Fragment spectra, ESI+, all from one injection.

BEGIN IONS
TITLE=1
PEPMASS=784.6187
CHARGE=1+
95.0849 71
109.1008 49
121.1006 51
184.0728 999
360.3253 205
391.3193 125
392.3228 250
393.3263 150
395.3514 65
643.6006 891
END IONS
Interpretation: Composition C45H87NO7P+; not identified further. Class: Glycerophospholipids. Retention 63.4 min.
Annotated peaks: 643.6006: C43H79O3+ (loss of C2H8NO4P); 395.3514: C25H47O3+; 391.3193: C25H43O3+; 360.3253: C24H42NO+; 184.0728: C5H15NO4P+; 121.1006: C9H13+; 109.1008: C8H13+; 95.0849: C7H11+

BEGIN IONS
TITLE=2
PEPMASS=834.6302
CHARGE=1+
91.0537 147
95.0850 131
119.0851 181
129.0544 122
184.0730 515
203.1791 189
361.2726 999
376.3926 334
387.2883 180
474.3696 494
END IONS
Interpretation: Composition C49H89NO7P+; not identified further. Retention 64.6 min.
Annotated peaks: 474.3696: C26H53NO4P+; 387.2883: C25H39O3+; 376.3926: C26H50N+; 361.2726: C23H37O3+; 203.1791: C15H23+; 184.0730: C5H15NO4P+; 129.0544: C6H9O3+; 119.0851: C9H11+; 95.0850: C7H11+; 91.0537: C7H7+

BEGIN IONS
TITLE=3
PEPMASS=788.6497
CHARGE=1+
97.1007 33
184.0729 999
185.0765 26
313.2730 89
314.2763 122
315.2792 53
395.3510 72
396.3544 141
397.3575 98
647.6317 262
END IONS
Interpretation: Composition C45H91NO7P+; not identified further. Class: Glycerophospholipids. Retention 65.8 min.
Annotated peaks: 647.6317: C43H83O3+ (loss of C2H8NO4P); 395.3510: C25H47O3+; 313.2730: C19H37O3+; 184.0729: C5H15NO4P+

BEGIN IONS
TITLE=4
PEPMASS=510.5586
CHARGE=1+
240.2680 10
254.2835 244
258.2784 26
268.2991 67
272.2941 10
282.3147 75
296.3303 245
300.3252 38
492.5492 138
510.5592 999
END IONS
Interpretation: Likely formula C34H71NO ([M+H]+, ion C34H72NO+). Retention 65.8 min.
Annotated peaks: 510.5592: C34H72NO+ (precursor); 492.5492: C34H70N+ (loss of H2O); 300.3252: C19H42NO+; 296.3303: C20H42N+; 282.3147: C19H40N+; 268.2991: C18H38N+; 258.2784: C16H36NO+; 254.2835: C17H36N+

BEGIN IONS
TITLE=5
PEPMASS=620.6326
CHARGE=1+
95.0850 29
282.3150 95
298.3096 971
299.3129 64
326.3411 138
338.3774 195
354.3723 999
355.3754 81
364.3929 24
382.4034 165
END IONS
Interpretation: Composition C41H82NO2+; not identified further. Retention 71.6 min.
Annotated peaks: 382.4034: C25H52NO+; 354.3723: C23H48NO+; 338.3774: C23H48N+; 326.3411: C21H44NO+; 298.3096: C19H40NO+; 282.3150: C19H40N+

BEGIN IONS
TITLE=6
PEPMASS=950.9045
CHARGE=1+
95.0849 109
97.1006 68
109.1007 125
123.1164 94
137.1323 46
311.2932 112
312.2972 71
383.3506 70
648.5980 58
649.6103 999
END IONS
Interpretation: Tentative composition C60H120NO6+. Retention 73.7 min.
Annotated peaks: 649.6103: C42H81O4+; 383.3506: C24H47O3+; 311.2932: C20H39O2+; 137.1323: C10H17+; 123.1164: C9H15+; 109.1007: C8H13+; 97.1006: C7H13+; 95.0849: C7H11+

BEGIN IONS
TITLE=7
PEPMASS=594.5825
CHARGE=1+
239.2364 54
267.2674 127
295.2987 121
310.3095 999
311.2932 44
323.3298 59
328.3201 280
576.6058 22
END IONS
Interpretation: Likely formula C38H75NO3 ([M+H]+, ion C38H76NO3+). Class: Fatty Acyls. Retention 64.7 min.
Ranked candidates for C38H75NO3 [M+H]+: 2-(octadecanoylamino)ethyl octadecanoate, CCCCCCCCCCCCCCCCCC(=O)NCCOC(=O)CCCCCCCCCCCCCCCCC 0.18; N-(2-hydroxyethyl)-N-octadecanoyloctadecanamide, CCCCCCCCCCCCCCCCCC(=O)N(CCO)C(=O)CCCCCCCCCCCCCCCCC 0.03; not listed 0.79
Annotated peaks: 328.3201: C20H42NO2+; 323.3298: C22H43O+; 311.2932: C20H39O2+; 310.3095: C20H40NO+; 295.2987: C20H39O+; 267.2674: C18H35O+; 239.2364: C16H31O+

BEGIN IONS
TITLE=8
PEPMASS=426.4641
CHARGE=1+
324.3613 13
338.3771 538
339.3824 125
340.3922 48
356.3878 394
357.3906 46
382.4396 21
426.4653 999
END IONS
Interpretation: Composition C28H60NO+; not identified further. Class: Organonitrogen compounds. Retention 69.0 min.
Annotated peaks: 426.4653: C28H60NO+ (precursor); 356.3878: C23H50NO+ (loss of C5H10); 340.3922: C23H50N+ (loss of C5H10O); 338.3771: C23H48N+ (loss of C5H12O)

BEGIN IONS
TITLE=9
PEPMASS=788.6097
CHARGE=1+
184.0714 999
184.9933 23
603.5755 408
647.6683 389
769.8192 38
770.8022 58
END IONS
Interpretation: Level 3: PC 36:1 | C44H86NO8P | [M+H]+. Only the total of carbons and double bonds is known. Retention 63.8 min.
Annotated peaks: 184.0714: C9H12O4+•

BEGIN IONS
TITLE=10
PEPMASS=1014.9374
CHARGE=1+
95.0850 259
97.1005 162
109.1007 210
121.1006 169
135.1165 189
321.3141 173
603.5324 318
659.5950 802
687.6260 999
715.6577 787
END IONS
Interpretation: Level 3: TG 62:3 | C65H120O6 | [M+NH4]+. Retention 74.4 min.
Annotated peaks: 715.6577: C47H87O4+; 687.6260: C45H83O4+; 659.5950: C43H79O4+; 603.5324: C39H71O4+; 321.3141: C22H41O+; 135.1165: C10H15+; 121.1006: C9H13+; 109.1007: C8H13+; 97.1005: C7H13+; 95.0850: C7H11+

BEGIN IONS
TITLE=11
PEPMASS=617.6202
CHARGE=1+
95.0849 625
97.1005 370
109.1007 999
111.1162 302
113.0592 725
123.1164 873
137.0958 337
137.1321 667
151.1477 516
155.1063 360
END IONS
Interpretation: The ion is best explained as C42H81O2+. Retention 67.1 min.
Annotated peaks: 155.1063: C9H15O2+; 151.1477: C11H19+; 137.1321: C10H17+; 137.0958: C9H13O+; 123.1164: C9H15+; 113.0592: C6H9O2+; 111.1162: C8H15+; 109.1007: C8H13+; 97.1005: C7H13+; 95.0849: C7H11+

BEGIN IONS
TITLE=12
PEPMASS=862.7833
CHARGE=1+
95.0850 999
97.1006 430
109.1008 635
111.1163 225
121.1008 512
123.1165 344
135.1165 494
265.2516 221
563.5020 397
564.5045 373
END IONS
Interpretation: [M+NH4]+ of TG 51:2, C54H100O6 (rule-based lipid annotation). Retention 71.7 min.
Annotated peaks: 563.5020: C36H67O4+; 265.2516: C18H33O+; 135.1165: C10H15+; 123.1165: C9H15+; 121.1008: C9H13+; 111.1163: C8H15+; 109.1008: C8H13+; 97.1006: C7H13+; 95.0850: C7H11+

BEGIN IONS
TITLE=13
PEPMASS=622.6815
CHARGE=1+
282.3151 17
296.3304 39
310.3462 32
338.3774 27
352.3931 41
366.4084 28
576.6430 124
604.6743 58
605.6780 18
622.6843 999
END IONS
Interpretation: Likely formula C42H87NO ([M+H]+, ion C42H88NO+). Retention 73.0 min.
Annotated peaks: 622.6843: C42H88NO+ (precursor); 604.6743: C42H86N+ (loss of H2O); 576.6430: C40H82N+ (loss of C2H6O); 366.4084: C25H52N+; 352.3931: C24H50N+; 338.3774: C23H48N+; 310.3462: C21H44N+; 296.3304: C20H42N+; 282.3151: C19H40N+

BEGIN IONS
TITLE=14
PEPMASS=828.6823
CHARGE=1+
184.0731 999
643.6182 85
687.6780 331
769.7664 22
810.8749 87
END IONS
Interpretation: ether phosphatidylcholine; PC O-40:2; C48H94NO7P; [M+H]+. Sum composition; the individual chains are not resolved. Retention 66.2 min.
Annotated peaks: 184.0731: C5H15NO4P+

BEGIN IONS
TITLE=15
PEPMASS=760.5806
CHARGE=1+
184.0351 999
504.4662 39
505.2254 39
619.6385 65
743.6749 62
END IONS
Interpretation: Composition C42H83NO8P+; not identified further. Class: Glycerophospholipids. Retention 82.8 min.
Annotated peaks: 184.0351: C8H8O5+•

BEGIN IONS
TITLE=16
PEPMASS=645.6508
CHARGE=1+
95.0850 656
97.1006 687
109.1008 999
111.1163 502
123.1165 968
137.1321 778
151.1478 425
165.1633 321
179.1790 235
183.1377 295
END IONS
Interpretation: Tentative composition C44H85O2+. Retention 68.1 min.
Annotated peaks: 183.1377: C11H19O2+; 179.1790: C13H23+; 165.1633: C12H21+; 151.1478: C11H19+; 137.1321: C10H17+; 123.1165: C9H15+; 111.1163: C8H15+; 109.1008: C8H13+; 97.1006: C7H13+; 95.0850: C7H11+

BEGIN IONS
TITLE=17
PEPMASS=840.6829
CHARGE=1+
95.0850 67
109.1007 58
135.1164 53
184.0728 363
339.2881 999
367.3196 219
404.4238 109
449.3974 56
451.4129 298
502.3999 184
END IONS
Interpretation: Likely formula C49H94NO7P ([M+H]+, ion C49H95NO7P+). Retention 67.6 min.
Annotated peaks: 502.3999: C28H57NO4P+; 451.4129: C29H55O3+; 449.3974: C29H53O3+; 404.4238: C28H54N+; 367.3196: C23H43O3+; 339.2881: C21H39O3+; 184.0728: C5H15NO4P+; 135.1164: C10H15+; 109.1007: C8H13+; 95.0850: C7H11+

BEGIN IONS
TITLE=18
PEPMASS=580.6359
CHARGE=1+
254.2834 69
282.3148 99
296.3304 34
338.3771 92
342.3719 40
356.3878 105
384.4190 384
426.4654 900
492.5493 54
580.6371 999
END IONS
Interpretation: Composition C39H82NO+; not identified further. Class: Organonitrogen compounds. Retention 74.7 min.
Annotated peaks: 580.6371: C39H82NO+ (precursor); 492.5493: C34H70N+ (loss of C5H12O); 426.4654: C28H60NO+ (loss of C11H22); 384.4190: C25H54NO+ (loss of C14H28); 356.3878: C23H50NO+; 342.3719: C22H48NO+; 338.3771: C23H48N+; 282.3148: C19H40N+; 254.2834: C17H36N+

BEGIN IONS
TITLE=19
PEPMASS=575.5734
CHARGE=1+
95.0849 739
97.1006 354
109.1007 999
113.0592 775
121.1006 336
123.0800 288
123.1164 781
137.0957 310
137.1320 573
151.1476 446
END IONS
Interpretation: Tentative composition C39H75O2+. Retention 65.0 min.
Annotated peaks: 151.1476: C11H19+; 137.1320: C10H17+; 137.0957: C9H13O+; 123.1164: C9H15+; 123.0800: C8H11O+; 121.1006: C9H13+; 113.0592: C6H9O2+; 109.1007: C8H13+; 97.1006: C7H13+; 95.0849: C7H11+

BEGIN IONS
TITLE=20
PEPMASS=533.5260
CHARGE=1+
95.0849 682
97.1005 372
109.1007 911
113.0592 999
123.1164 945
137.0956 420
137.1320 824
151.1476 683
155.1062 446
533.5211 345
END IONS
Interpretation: Composition C36H69O2+; not identified further. Retention 62.3 min.
Annotated peaks: 533.5211: C36H69O2+ (precursor); 155.1062: C9H15O2+; 151.1476: C11H19+; 137.1320: C10H17+; 137.0956: C9H13O+; 123.1164: C9H15+; 113.0592: C6H9O2+; 109.1007: C8H13+; 97.1005: C7H13+; 95.0849: C7H11+

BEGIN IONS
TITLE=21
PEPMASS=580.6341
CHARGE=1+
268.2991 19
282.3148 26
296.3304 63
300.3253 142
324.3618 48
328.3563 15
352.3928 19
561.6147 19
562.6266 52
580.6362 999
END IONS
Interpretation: Likely formula C39H81NO ([M+H]+, ion C39H82NO+). Class: Organonitrogen compounds. Retention 69.4 min.
Annotated peaks: 580.6362: C39H82NO+ (precursor); 562.6266: C39H80N+ (loss of H2O); 352.3928: C24H50N+; 328.3563: C21H46NO+; 324.3618: C22H46N+; 300.3253: C19H42NO+; 296.3304: C20H42N+; 282.3148: C19H40N+; 268.2991: C18H38N+

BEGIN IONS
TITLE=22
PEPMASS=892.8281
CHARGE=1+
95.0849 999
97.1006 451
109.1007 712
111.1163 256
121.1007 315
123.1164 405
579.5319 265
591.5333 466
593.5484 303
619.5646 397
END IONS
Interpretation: Lipid: TG 53:1 (C56H106O6, [M+NH4]+). Retention 73.1 min.
Annotated peaks: 619.5646: C40H75O4+; 593.5484: C38H73O4+; 591.5333: C38H71O4+; 579.5319: C37H71O4+; 123.1164: C9H15+; 121.1007: C9H13+; 111.1163: C8H15+; 109.1007: C8H13+; 97.1006: C7H13+; 95.0849: C7H11+

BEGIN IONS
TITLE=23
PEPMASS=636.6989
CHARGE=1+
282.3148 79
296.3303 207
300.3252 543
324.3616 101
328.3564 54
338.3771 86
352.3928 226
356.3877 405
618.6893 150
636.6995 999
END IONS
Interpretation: Tentative composition C43H90NO+. Retention 71.6 min.
Annotated peaks: 636.6995: C43H90NO+ (precursor); 618.6893: C43H88N+ (loss of H2O); 356.3877: C23H50NO+; 352.3928: C24H50N+; 338.3771: C23H48N+; 328.3564: C21H46NO+; 324.3616: C22H46N+; 300.3252: C19H42NO+; 296.3303: C20H42N+; 282.3148: C19H40N+

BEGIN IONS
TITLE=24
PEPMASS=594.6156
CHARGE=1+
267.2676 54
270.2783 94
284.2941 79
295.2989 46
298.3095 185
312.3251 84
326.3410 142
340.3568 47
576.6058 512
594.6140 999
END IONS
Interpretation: Likely formula C39H79NO2 ([M+H]+, ion C39H80NO2+). Retention 65.8 min.
Annotated peaks: 594.6140: C39H80NO2+ (precursor); 576.6058: C39H78NO+ (loss of H2O); 340.3568: C22H46NO+; 326.3410: C21H44NO+; 312.3251: C20H42NO+; 298.3095: C19H40NO+; 295.2989: C20H39O+; 284.2941: C18H38NO+; 270.2783: C17H36NO+; 267.2676: C18H35O+

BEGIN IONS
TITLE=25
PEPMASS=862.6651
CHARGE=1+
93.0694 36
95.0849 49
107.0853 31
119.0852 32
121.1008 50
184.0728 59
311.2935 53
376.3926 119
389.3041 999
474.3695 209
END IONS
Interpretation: Composition C51H93NO7P+; not identified further. Class: Glycerophospholipids. Retention 65.6 min.
Annotated peaks: 389.3041: C25H41O3+; 376.3926: C26H50N+; 311.2935: C20H39O2+; 184.0728: C5H15NO4P+; 121.1008: C9H13+; 95.0849: C7H11+

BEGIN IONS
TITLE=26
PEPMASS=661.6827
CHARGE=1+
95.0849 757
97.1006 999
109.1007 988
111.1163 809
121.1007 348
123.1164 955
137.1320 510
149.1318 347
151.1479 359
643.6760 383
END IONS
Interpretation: Formula only (level 4): C45H88O2, [M+H]+. Retention 69.6 min.
Annotated peaks: 643.6760: C45H87O+ (loss of H2O); 151.1479: C11H19+; 149.1318: C11H17+; 137.1320: C10H17+; 123.1164: C9H15+; 121.1007: C9H13+; 111.1163: C8H15+; 109.1007: C8H13+; 97.1006: C7H13+; 95.0849: C7H11+

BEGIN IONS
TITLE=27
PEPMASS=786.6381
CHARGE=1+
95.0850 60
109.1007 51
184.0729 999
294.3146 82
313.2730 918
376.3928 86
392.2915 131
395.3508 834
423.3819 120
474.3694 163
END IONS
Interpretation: Composition C45H89NO7P+; not identified further. Retention 65.5 min.
Annotated peaks: 474.3694: C26H53NO4P+; 423.3819: C27H51O3+; 395.3508: C25H47O3+; 376.3928: C26H50N+; 313.2730: C19H37O3+; 294.3146: C20H40N+; 184.0729: C5H15NO4P+; 109.1007: C8H13+; 95.0850: C7H11+

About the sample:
Species: Homo sapiens
Instrument: LTQ Orbitrap Velos
Material: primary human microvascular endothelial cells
Time: 0 h
Method: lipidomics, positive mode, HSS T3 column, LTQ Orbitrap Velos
Extract: MPLEx chloroform phase (lipids)
Treatment: icMERS-CoV infection
Dataset: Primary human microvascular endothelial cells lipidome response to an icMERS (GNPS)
